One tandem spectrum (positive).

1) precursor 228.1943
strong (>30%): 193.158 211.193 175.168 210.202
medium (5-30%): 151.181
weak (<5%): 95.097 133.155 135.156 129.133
Assigned ions: 193.158 C13H21O+, 175.168 C10H23O2+. The ion is C13H26NO2+. (p = 0.99). Elutes at 666 s.

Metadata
Organism: Homo sapiens
Acquired on: LTQ Orbitrap Velos (Thermo Scientific)
Study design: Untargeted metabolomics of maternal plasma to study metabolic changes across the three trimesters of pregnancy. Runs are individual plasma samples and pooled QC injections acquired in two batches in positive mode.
Material: maternal plasma
Title: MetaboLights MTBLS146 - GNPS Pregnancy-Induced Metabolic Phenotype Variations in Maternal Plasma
